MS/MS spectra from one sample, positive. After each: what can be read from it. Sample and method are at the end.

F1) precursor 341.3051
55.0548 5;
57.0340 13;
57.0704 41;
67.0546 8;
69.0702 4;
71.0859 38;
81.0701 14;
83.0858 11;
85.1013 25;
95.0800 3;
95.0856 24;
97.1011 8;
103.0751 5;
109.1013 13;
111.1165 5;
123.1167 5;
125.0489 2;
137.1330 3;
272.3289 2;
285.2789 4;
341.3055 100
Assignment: The ion is C21H41O3+. It comes off at 510 s.
Peaks: 341.3055 C21H41O3+ precursor; 285.2789 C18H37O2+; 137.1330 C10H17+; 123.1167 C9H15+; 111.1165 C8H15+; 109.1013 C8H13+; 103.0751 C5H11O2+; 97.1011 C7H13+; 95.0856 C7H11+; 85.1013 C6H13+; 83.0858 C6H11+; 81.0701 C6H9+; 71.0859 C5H11+; 69.0702 C5H9+; 67.0546 C5H7+; 57.0704 C4H9+; 57.0340 C3H5O+; 55.0548 C4H7+

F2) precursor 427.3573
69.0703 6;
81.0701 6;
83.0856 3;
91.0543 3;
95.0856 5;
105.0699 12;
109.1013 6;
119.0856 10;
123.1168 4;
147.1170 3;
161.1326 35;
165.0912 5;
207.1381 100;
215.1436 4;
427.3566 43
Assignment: The ion is C29H47O2+. It comes off at 507 s.
Peaks: 427.3566 C29H47O2+ precursor; 215.1436 C15H19O+; 207.1381 C13H19O2+; 165.0912 C10H13O2+; 161.1326 C12H17+; 123.1168 C9H15+; 119.0856 C9H11+; 109.1013 C8H13+; 105.0699 C8H9+; 95.0856 C7H11+; 81.0701 C6H9+; 69.0703 C5H9+

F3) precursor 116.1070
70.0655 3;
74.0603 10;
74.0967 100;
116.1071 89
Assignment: The ion is C6H14NO+. It comes off at 532 s.
Peaks: 116.1071 C6H14NO+ precursor; 74.0967 C4H12N+; 74.0603 C3H8NO+

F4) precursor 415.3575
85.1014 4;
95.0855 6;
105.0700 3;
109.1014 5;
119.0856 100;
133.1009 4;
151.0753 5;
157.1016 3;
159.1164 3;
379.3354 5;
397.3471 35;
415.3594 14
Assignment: The ion is C28H47O2+. Likely class: Steroids and steroid derivatives. It comes off at 519 s.
Peaks: 415.3594 C28H47O2+ precursor; 397.3471 C28H45O+; 379.3354 C28H43+; 151.0753 C9H11O2+; 119.0856 C9H11+; 109.1014 C8H13+; 95.0855 C7H11+

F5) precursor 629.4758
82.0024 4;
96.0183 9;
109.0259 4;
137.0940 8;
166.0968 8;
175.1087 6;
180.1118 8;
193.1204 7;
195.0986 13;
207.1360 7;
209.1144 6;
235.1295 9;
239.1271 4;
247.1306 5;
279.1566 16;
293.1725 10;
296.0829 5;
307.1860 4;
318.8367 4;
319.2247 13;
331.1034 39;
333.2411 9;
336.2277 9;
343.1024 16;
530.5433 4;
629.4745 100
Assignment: No confident match or formula. It comes off at 533 s.

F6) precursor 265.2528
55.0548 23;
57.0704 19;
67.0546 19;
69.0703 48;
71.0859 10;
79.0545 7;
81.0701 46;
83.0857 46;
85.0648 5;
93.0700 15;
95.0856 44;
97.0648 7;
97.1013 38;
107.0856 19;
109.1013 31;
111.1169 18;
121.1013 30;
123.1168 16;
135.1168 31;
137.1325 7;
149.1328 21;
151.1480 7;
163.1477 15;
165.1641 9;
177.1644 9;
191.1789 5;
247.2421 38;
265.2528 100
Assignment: C18H34O2, seen as [M+H-H2O]+: FA 18:1. The chain is known only by its carbons and double bonds. It comes off at 503 s.
Peaks: 265.2528 C18H33O+ precursor; 247.2421 C18H31+; 191.1789 C14H23+; 177.1644 C13H21+; 165.1641 C12H21+; 163.1477 C12H19+; 151.1480 C11H19+; 149.1328 C11H17+; 137.1325 C10H17+; 135.1168 C10H15+; 123.1168 C9H15+; 111.1169 C8H15+; 109.1013 C8H13+; 107.0856 C8H11+; 97.1013 C7H13+; 97.0648 C6H9O+; 95.0856 C7H11+; 93.0700 C7H9+; 85.0648 C5H9O+; 83.0857 C6H11+; 81.0701 C6H9+; 79.0545 C6H7+; 71.0859 C5H11+; 69.0703 C5H9+; 67.0546 C5H7+; 57.0704 C4H9+; 55.0548 C4H7+

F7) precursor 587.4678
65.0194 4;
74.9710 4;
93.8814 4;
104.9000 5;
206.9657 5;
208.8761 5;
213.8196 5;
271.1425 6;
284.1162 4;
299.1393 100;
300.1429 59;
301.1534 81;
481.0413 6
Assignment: No annotation. It comes off at 533 s.

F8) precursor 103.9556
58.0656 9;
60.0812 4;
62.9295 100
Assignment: Unassigned. It comes off at 522 s.

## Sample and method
Source given for the study: environmental samples
Mass spectrometer: Q Exactive
This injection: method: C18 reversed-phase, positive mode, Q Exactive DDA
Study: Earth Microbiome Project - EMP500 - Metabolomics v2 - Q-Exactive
